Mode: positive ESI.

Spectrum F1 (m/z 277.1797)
67.0546:11[C5H7+] 69.0702:7[C5H9+] 79.0544:5[C6H7+] 81.0700:25[C6H9+] 83.0856:4[C6H11+] 93.0699:10[C7H9+] 95.0855:16[C7H11+] 97.0648:4 107.0856:10[C8H11+] 109.0649:7[C7H9O+] 109.1013:13[C8H13+] 111.0442:14[C6H7O2+] 119.0857:6[C9H11+] 121.1013:11[C9H13+] 123.0807:4 123.1171:6[C9H15+] 125.0601:4 133.1015:6[C10H13+] 135.0809:5[C9H11O+] 135.1171:11[C10H15+] 137.0601:100[C8H9O2+] 137.1328:4 138.0635:7 145.1016:4[C11H13+] 147.1172:8[C11H15+] 149.0964:5[C10H13O+] 149.1326:6[C11H17+] 159.1169:4 161.0960:5[C11H13O+] 161.1326:5[C12H17+] 163.1118:5[C11H15O+] 175.1118:4[C12H15O+] 203.1798:6[C15H23+ (C2H2O3 lost)] 231.1743:9[C16H23O+ (CH2O2 lost)] 249.1847:4[C16H25O2+ (CO lost)] 277.1786:19[C17H25O3+ precursor]
Identity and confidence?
Ion formula C17H25O3+; adduct and structure open. Estimated probability 1.00. RT 263 s.

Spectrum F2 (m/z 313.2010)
55.0547:24[C4H7+] 67.0546:24[C5H7+] 69.0702:13[C5H9+] 71.0858:13[C5H11+] 79.0545:14[C6H7+] 81.0700:43[C6H9+] 83.0856:29[C6H11+] 93.0699:24[C7H9+] 95.0855:33[C7H11+] 97.1013:68[C7H13+] 107.0856:34[C8H11+] 109.1013:28[C8H13+] 111.0441:14[C6H7O2+] 111.0806:13[C7H11O+] 119.0857:12[C9H11+] 121.1014:25[C9H13+] 123.1170:12[C9H15+] 125.0963:97[C8H13O+] 133.1013:12[C10H13+] 135.0806:14[C9H11O+] 135.1172:20[C10H15+] 137.0601:75[C8H9O2+] 137.0965:13[C9H13O+] 147.1171:12[C11H15+] 149.0600:22[C9H9O2+] 149.0962:13[C10H13O+] 167.0857:100[C13H11+] 171.1016:26[C9H15O3+] 189.1124:70[C9H17O4+] 231.1745:13[C16H23O+ (CH6O4 lost)] 249.1850:13[C16H25O2+ (CH2O2 + H2O lost)] 277.1798:69[C17H25O3+ (2 H2O lost)] 277.2160:35 278.1836:16 295.1906:18[C17H27O4+ (H2O lost)] 295.2269:17
Which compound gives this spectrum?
Tentative composition C17H29O5+. Estimated probability 0.77. RT 263 s.

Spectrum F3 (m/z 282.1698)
55.0547:12[C4H7+] 57.0703:15[C4H9+] 67.0546:9[C5H7+] 69.0702:20[C5H9+] 71.0858:12[C5H11+] 73.0287:12[C3H5O2+] 81.0700:25[C6H9+] 83.0857:18[C6H11+] 85.1014:9[C6H13+] 87.0441:14[C4H7O2+] 89.0598:33 93.0700:15[C7H9+] 95.0855:36[C7H11+] 97.1013:15[C7H13+] 99.0441:9[C5H7O2+] 99.0805:9[C6H11O+] 101.0598:39[C5H9O2+] 107.0856:14[C8H11+] 109.1015:17[C8H13+] 111.0806:12[C7H11O+] 119.0857:10[C9H11+] 121.1014:14[C9H13+] 133.0860:18 135.1171:12[C10H15+] 145.1015:35[C11H13+] 147.1172:9[C11H15+] 149.0598:52[C9H9O2+] 163.0753:13[C10H11O2+] 191.1069:17[C12H15O2+ (C3H9NO2 lost)] 219.1020:27[C13H15O3+ (C2H9NO lost)] 219.1380:100[C14H19O2+ (CH5NO2 lost)] 220.1416:13 247.1333:18[C15H19O3+ (H2O + NH3 lost)] 265.1436:13[C15H21O4+ (NH3 lost)] 265.1802:9 265.2165:9
Identity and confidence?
Ion formula C15H24NO4+; adduct and structure open. Estimated probability 0.99. RT 265 s.

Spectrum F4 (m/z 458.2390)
59.0496:26[C3H7O+] 81.0700:6[C6H9+] 83.0856:4 87.0441:5[C4H7O2+] 89.0597:16[C4H9O2+] 93.0700:7[C7H9+] 95.0492:3 95.0856:8[C7H11+] 99.0440:5[C5H7O2+] 99.0805:4[C6H11O+] 105.0336:29[C7H5O+] 107.0856:6[C8H11+] 109.1014:6[C8H13+] 115.0391:12[C5H7O3+] 117.0911:10[C6H13O2+] 121.1015:4[C9H13+] 123.0807:4 125.0964:5[C8H13O+] 127.0756:6[C7H11O2+] 137.0602:4[C8H9O2+] 145.1014:5[C11H13+] 149.0599:100[C9H9O2+] 149.0961:5[C10H13O+] 150.0634:9 153.0909:3 159.0652:9[C7H11O4+] 159.1168:3 163.0753:78[C10H11O2+] 163.1120:3 164.0789:10 165.0911:4 173.0812:17[C8H13O4+] 193.0866:12[C11H13O3+] 209.1179:3 261.1332:9[C12H21O6+] 307.1176:4
Identity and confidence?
Ion C22H36NO9+, likely [M+NH4]+ of C22H32O9; structure open. Class: Benzene and substituted derivatives. Estimated probability 0.94. RT 267 s.

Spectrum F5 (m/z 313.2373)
57.0704:35[C4H9+] 67.0546:52[C5H7+] 69.0702:30[C5H9+] 71.0858:30[C5H11+] 79.0544:26[C6H7+] 81.0700:74[C6H9+] 83.0856:28[C6H11+] 85.0648:17[C5H9O+] 85.1013:40[C6H13+] 93.0699:60[C7H9+] 95.0855:81[C7H11+] 97.1013:25[C7H13+] 99.0807:15[C6H11O+] 107.0857:33[C8H11+] 109.1014:51[C8H13+] 113.0962:39[C7H13O+] 119.0857:38[C9H11+] 121.1013:50[C9H13+] 123.0807:20[C8H11O+] 123.1170:26[C9H15+] 125.0964:27[C8H13O+] 133.1015:28 135.1171:25[C10H15+] 141.1277:22[C9H17O+] 147.1170:21[C11H15+] 149.0598:47 149.1330:15[C11H17+] 161.1324:17[C12H17+] 167.0857:100 167.1071:14 231.2112:16 259.2062:16[C18H27O+ (3 H2O lost)] 261.2218:14 277.2163:65[C18H29O2+ (2 H2O lost)] 279.2321:53 295.2271:36[C18H31O3+ (H2O lost)]
Best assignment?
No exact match. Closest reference: 8-hydroxy-8-(3-octyloxiran-2-yl)octanoic acid, CCCCCCCCC1OC1C(O)CCCCCCC(=O)O ([M+H-H2O]+ 297.2424), shifted by +15.9949 (+O). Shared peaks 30, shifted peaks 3. That gives C18H33O4+. The link is tentative. RT 268 s.

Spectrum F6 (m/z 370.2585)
59.0497:16[C3H7O+] 71.0859:14[C5H11+] 81.0702:28[C6H9+] 85.0649:15[C5H9O+] 89.0599:28 93.0700:22[C7H9+] 95.0856:28[C7H11+] 97.0650:15[C6H9O+] 99.0806:18[C6H11O+] 105.0336:36[C7H5O+] 105.0701:15[C8H9+] 107.0856:49[C8H11+] 109.1015:25[C8H13+] 119.0859:15[C9H11+] 121.1016:24[C9H13+] 123.0808:27[C8H11O+] 125.0965:27[C8H13O+] 133.0864:17 133.1017:25[C10H13+] 135.1172:17[C10H15+] 137.0966:15[C9H13O+] 147.1172:17[C11H15+] 149.0600:21[C9H9O2+] 149.0965:23[C10H13O+] 163.0753:100[C10H11O2+] 167.1072:33[C10H15O2+] 173.0814:30[C8H13O4+] 173.1328:15[C13H17+] 183.1023:18[C10H15O3+] 191.1074:24[C12H15O2+] 289.1799:24[C18H25O3+ (C2H11NO2 lost)] 299.2000:18[C20H27O2+ (H9NO3 lost)] 303.1112:15 317.2116:24[C20H29O3+ (2 H2O + NH3 lost)] 319.2282:16 335.2214:19[C20H31O4+ (H2O + NH3 lost)]
Which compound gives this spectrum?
Ion formula C20H36NO5+; adduct and structure open. Estimated probability 0.96. RT 268 s.

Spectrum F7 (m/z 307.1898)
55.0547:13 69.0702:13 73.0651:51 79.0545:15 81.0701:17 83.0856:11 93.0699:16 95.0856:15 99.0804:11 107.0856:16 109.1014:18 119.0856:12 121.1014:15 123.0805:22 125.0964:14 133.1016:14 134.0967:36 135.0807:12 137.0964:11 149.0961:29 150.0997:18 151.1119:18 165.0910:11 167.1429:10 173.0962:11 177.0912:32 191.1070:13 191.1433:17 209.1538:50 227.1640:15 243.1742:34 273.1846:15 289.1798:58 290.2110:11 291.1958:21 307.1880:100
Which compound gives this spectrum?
Unknown. RT 272 s.

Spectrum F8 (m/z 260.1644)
57.0703:7[C4H9+] 67.0545:6[C5H7+] 69.0702:7[C5H9+] 79.0545:6[C6H7+] 80.0497:12[C5H6N+] 81.0701:11[C6H9+] 82.0653:29[C5H8N+] 90.9767:5 93.0699:8[C7H9+] 95.0854:17[C7H11+] 109.0650:18[C7H9O+] 109.1013:22[C8H13+] 121.1016:7[C9H13+] 123.0808:7[C8H11O+] 127.0757:5[C7H11O2+] 131.0858:6[C10H11+] 133.1015:10[C10H13+] 136.0760:10[C8H10NO+] 137.0964:18[C9H13O+] 147.1174:6[C11H15+] 148.1125:6[C10H14N+] 151.1119:34[C10H15O+] 163.1116:7[C11H15O+ (C5H7NO lost)] 169.0863:6 172.1121:10[C12H14N+ (C4H8O2 lost)] 173.1324:7[C13H17+ (C3H5NO2 lost)] 179.1068:19[C11H15O2+ (C5H7N lost)] 200.1439:11[C14H18N+ (C2H4O2 lost)] 202.1232:6[C13H16NO+ (C3H6O lost)] 214.1591:10[C15H20N+ (CH2O2 lost)] 217.1465:8 218.1540:100[C14H20NO+ (C2H2O lost)] 219.1574:18 242.1540:18[C16H20NO+ (H2O lost)] 243.2106:5 260.1644:44[C16H22NO2+ precursor]
What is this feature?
Ion formula C16H22NO2+; adduct and structure open. Estimated probability 0.99. RT 273 s.

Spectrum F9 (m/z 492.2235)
59.0496:38[C3H7O+] 69.0701:3 79.0543:3 87.0441:3 89.0598:30[C4H9O2+] 93.0699:5[C7H9+] 95.0856:4[C7H11+] 99.0805:3 105.0336:39[C7H5O+] 105.0700:32[C8H9+] 106.0734:3 107.0856:6[C8H11+] 109.1012:4[C8H13+] 117.0911:14[C6H13O2+] 119.0859:3 121.0650:11[C8H9O+] 121.1011:5[C9H13+] 123.0807:5[C8H11O+] 125.0964:4[C8H13O+] 133.0862:5[C6H13O3+] 133.1013:3 135.0807:3 147.0808:3 149.0235:42[C8H5O3+] 149.0599:100[C9H9O2+] 149.0962:3 150.0269:4 150.0634:5 157.1010:3 159.1168:3 163.0753:100[C10H11O2+] 164.0788:11 165.0912:8[C10H13O2+] 191.1071:3 193.0501:3 193.0863:14[C11H13O3+]
What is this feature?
Ion C25H34NO9+, likely [M+NH4]+ of C25H30O9; structure open. Class: Benzene and substituted derivatives. Estimated probability 0.95. RT 283 s.

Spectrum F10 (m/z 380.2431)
57.0703:6[C4H9+] 59.0496:16[C3H7O+] 81.0700:6[C6H9+] 85.0649:8[C5H9O+] 89.0597:7 95.0855:10[C7H11+] 97.0647:5[C6H9O+] 107.0856:6[C8H11+] 119.0858:5[C9H11+] 131.0858:5[C10H11+] 133.0859:5 133.1016:6[C10H13+] 135.1172:5[C10H15+] 149.0599:5[C9H9O2+] 155.1063:5[C9H15O2+] 167.0943:32[C9H13NO2+•] 173.1329:6[C13H17+] 187.1125:6[C13H15O+] 193.1228:9[C12H17O2+] 195.1019:6[C11H15O3+] 203.1067:5[C13H15O2+] 217.1227:6[C14H17O2+] 221.1171:47[C13H17O3+] 229.1224:5 235.1329:44[C14H19O3+] 236.1368:6 247.1326:10[C15H19O3+] 267.1888:5 299.2007:10[C20H27O2+ (CH7NO3 lost)] 317.2112:100[C20H29O3+ (CH5NO2 lost)] 318.2145:25 318.2793:17 319.2832:8 345.2051:8 349.1989:5 363.8096:5
Identity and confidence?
Ion formula C21H34NO5+; adduct and structure open. Class: Prenol lipids. Estimated probability 1.00. RT 288 s.

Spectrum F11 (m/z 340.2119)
55.0549:18[C4H7+] 57.0704:77[C4H9+] 67.0546:24[C5H7+] 69.0704:12[C5H9+] 72.0447:10 81.0701:21[C6H9+] 83.0858:15[C6H11+] 85.0649:87[C5H9O+] 87.0442:13[C4H7O2+] 93.0699:32[C7H9+] 95.0856:28[C7H11+] 107.0856:28[C8H11+] 109.1015:21[C8H13+] 119.0859:9[C9H11+] 121.1016:16[C9H13+] 125.0966:16[C8H13O+] 135.0809:15[C9H11O+] 145.1019:10[C11H13+] 153.0911:24[C9H13O2+] 165.0914:10[C10H13O2+] 179.0707:20[C10H11O3+] 193.1232:11[C12H17O2+] 195.1024:16[C11H15O3+] 207.1021:11[C12H15O3+] 219.1382:22[C14H19O2+] 221.1173:96[C13H17O3+] 222.1212:22 259.1692:58[C17H23O2+ (CH7NO3 lost)] 277.1808:12[C17H25O3+ (CH5NO2 lost)] 287.1641:100[C18H23O3+ (2 H2O + NH3 lost)] 288.1669:26 305.1747:94[C18H25O4+ (H2O + NH3 lost)] 306.1786:20 323.1850:60[C18H27O5+ (NH3 lost)] 324.1893:10 324.2896:25
Identity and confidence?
Ion formula C18H30NO5+; adduct and structure open. Estimated probability 0.99. RT 291 s.

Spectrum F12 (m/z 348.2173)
81.0701:7[C6H9+] 89.0597:7 93.0700:4[C7H9+] 95.0855:7[C7H11+] 99.0441:8[C5H7O2+] 107.0856:6[C8H11+] 109.0652:4[C7H9O+] 121.1014:11[C9H13+] 123.0808:9[C8H11O+] 125.0600:8[C7H9O2+] 125.0963:10[C8H13O+] 131.0859:4[C10H11+] 134.0967:46[C9H12N+] 139.0759:6[C8H11O2+] 139.1122:9[C9H15O+] 141.0914:7[C8H13O2+] 149.0964:7[C10H13O+] 155.1068:5[C9H15O2+] 161.1327:4[C12H17+] 165.0911:5[C10H13O2+] 167.1066:10[C10H15O2+] 187.1122:4[C13H15O+] 189.1277:8[C13H17O+] 191.1069:13[C12H15O2+] 197.1176:10[C11H17O3+] 203.1287:7[C10H19O4+] 207.1385:6[C13H19O2+] 209.1175:90[C12H17O3+] 210.1208:12 231.1380:9[C15H19O2+] 249.1486:47[C15H21O3+ (C5H9NO lost)] 250.1524:7 267.1591:100[C15H23O4+ (C5H7N lost)] 268.1625:16 330.2074:5[C20H28NO3+ (H2O lost)] 348.2167:14[C20H30NO4+ precursor]
Which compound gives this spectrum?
Ion formula C20H30NO4+; adduct and structure open. Estimated probability 0.96. RT 292 s.

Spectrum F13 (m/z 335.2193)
55.0548:1[C4H7+] 57.0703:2[C4H9+] 67.0546:1[C5H7+] 69.0702:1[C5H9+] 71.0130:1[C3H3O2+] 71.0857:1[C5H11+] 81.0700:3[C6H9+] 83.0493:1[C5H7O+] 89.0233:9[C3H5O3+] 90.9766:1 91.8895:1 95.0855:2[C7H11+] 97.0648:1[C6H9O+] 97.1012:1[C7H13+] 99.0442:1[C5H7O2+] 99.0804:1[C6H11O+] 107.0856:1[C8H11+] 109.0649:1[C7H9O+] 109.1012:1[C8H13+] 113.0597:1[C6H9O2+] 119.0855:1[C9H11+] 121.1013:1[C9H13+] 123.8873:1 125.0964:1[C8H13O+] 135.1167:1[C10H15+] 143.0704:1[C7H11O3+] 145.0860:2[C7H13O3+] 149.1328:1[C11H17+] 151.1119:1[C10H15O+] 173.1327:1[C13H17+] 195.0994:2[C9H16NaO3+] 225.1258:1 277.2273:1 301.2005:1 317.2103:1 335.2191:100[C18H32NaO4+ precursor]
What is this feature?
Ion C18H32NaO4+, likely [M+Na]+ of C18H32O4; structure open. Estimated probability 0.93. RT 293 s.

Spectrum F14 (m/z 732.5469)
57.0339:7[C3H5O+] 59.0496:100[C3H7O+] 60.0530:4 89.0599:4 99.0806:3 101.0963:2 115.0755:5[C6H11O2+] 117.0911:26[C6H13O2+] 133.0864:2 175.1330:11[C9H19O3+] 233.1742:5[C12H25O4+]
Annotation?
C36H74O13, seen as [M+NH4]+; assigned to PPG (12), CC(O)COC(C)COC(C)COC(C)COC(C)COC(C)COC(C)COC(C)COC(C)COC(C)COC(C)COC(C)CO. Class: Organooxygen compounds. Estimated probability 0.95. RT 294 s.
Structure candidates for C36H74O13 [M+NH4]+, most likely first: PPG (12), CC(O)COC(C)COC(C)COC(C)COC(C)COC(C)COC(C)COC(C)COC(C)COC(C)COC(C)COC(C)CO 95%; something else 5%

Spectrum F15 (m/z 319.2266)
55.0547:13[C4H7+] 59.0496:14[C3H7O+] 69.0702:22[C5H9+] 71.0858:15[C5H11+] 81.0700:24[C6H9+] 83.0857:24[C6H11+] 93.0699:23[C7H9+] 95.0856:35[C7H11+] 97.0648:17[C6H9O+] 97.1012:10[C7H13+] 105.0700:11[C8H9+] 107.0855:20[C8H11+] 109.1013:51[C8H13+] 111.0806:22[C7H11O+] 111.1171:9[C8H15+] 119.0857:15[C9H11+] 121.1014:24[C9H13+] 123.1171:14[C9H15+] 133.1016:12[C10H13+] 135.1171:19[C10H15+] 137.0966:14[C9H13O+] 139.1118:13[C9H15O+] 145.1012:15[C11H13+] 147.1171:20[C11H15+] 149.0963:20[C10H13O+] 149.1325:18[C11H17+] 157.0860:23[C8H13O3+] 165.1277:19[C11H17O+] 173.1326:12[C13H17+] 199.1486:9[C15H19+] 255.2107:47[C19H27+ (CH2O2 + H2O lost)] 256.2140:16 273.2213:63[C19H29O+ (CH2O2 lost)] 274.2250:10 301.2157:44[C20H29O2+ (H2O lost)] 319.2267:100[C20H31O3+ precursor]
Which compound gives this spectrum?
Ion C20H31O3+, likely [M+H]+ of C20H30O3; structure open. Class: Prenol lipids. Estimated probability 0.75. RT 296 s.
Structure candidates, most likely first: Isosteviol, CC12CCC3C(CCC4C(C)(C(=O)O)CCCC34C)(CC1=O)C2 as [M+H]+ 12%; Steviol, C=C1CC23CCC4C(C)(C(=O)O)CCCC4(C)C2CCC1(O)C3 as [M+H]+ 9%; C=C1CCC2C(C)(C(=O)O)CCCC2(C)C1CCC(=CCO)CO as [M+H-H2O]+ 7%; CC(C)C1=CC2(O)CCC3C(C)(C)CCCC34C(=O)OC24CC1 as [M+H]+ 5%; something else 67%

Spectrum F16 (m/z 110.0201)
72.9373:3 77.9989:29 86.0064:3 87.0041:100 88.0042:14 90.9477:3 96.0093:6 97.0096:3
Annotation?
No confident match or formula. RT 303 s.

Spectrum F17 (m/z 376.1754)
105.0336:7[C7H5O+ benzoyl] 149.0598:100[C9H9O2+] 150.0632:10 337.1045:44
Identity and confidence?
C20H22O6, seen as [M+NH4]+; assigned to Triethylene glycol dibenzoate, O=C(OCCOCCOCCOC(=O)c1ccccc1)c1ccccc1. Class: Benzene and substituted derivatives. Estimated probability 0.90. RT 305 s.
Structure candidates for C20H22O6 [M+NH4]+, most likely first: Triethylene glycol dibenzoate, O=C(OCCOCCOCCOC(=O)c1ccccc1)c1ccccc1 90%; something else 10%

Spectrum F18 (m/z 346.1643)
55.0547:6[C4H7+] 57.0704:10[C4H9+] 64.9777:14 67.0545:13[C5H7+] 69.0702:14[C5H9+] 79.0544:5[C6H7+] 80.9480:5 81.0700:13[C6H9+] 83.0492:6[C5H7O+] 83.0856:14[C6H11+] 85.0648:7[C5H9O+] 89.0599:7 90.9767:12 91.0543:6[C7H7+] 93.0698:8[C7H9+] 95.0855:15[C7H11+] 97.1013:11[C7H13+] 105.0336:10[C7H5O+] 107.0856:9[C8H11+] 109.1014:7[C8H13+] 111.0805:6[C7H11O+] 113.0598:6[C6H9O2+] 121.1011:6[C9H13+] 123.1171:7[C9H15+] 125.0965:9[C8H13O+] 133.1015:6[C10H13+] 135.1168:6[C10H15+] 141.1277:5[C9H17O+] 149.0599:100[C9H9O2+] 150.0632:11 155.1071:6[C9H15O2+] 156.9149:5 163.0752:21[C10H11O2+] 293.2119:5 311.2216:6 328.2057:5
Which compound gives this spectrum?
Ion C19H24NO5+, likely [M+NH4]+ of C19H20O5; structure open. Estimated probability 0.95. RT 305 s.
Structure candidates for C19H20O5 [M+NH4]+, most likely first: 3-(2-benzoyloxyethoxy)propyl benzoate, O=C(OCCCOCCOC(=O)c1ccccc1)c1ccccc1 7%; 2-(2-benzoyloxypropoxy)ethyl benzoate, CC(COCCOC(=O)c1ccccc1)OC(=O)c1ccccc1 6%; something else 87%

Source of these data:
Sample origin: Homo sapiens
MS platform: Q Exactive
Study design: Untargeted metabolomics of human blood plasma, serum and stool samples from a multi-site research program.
Project: U19 BEAM-Wake Forest Metabolomic Samples
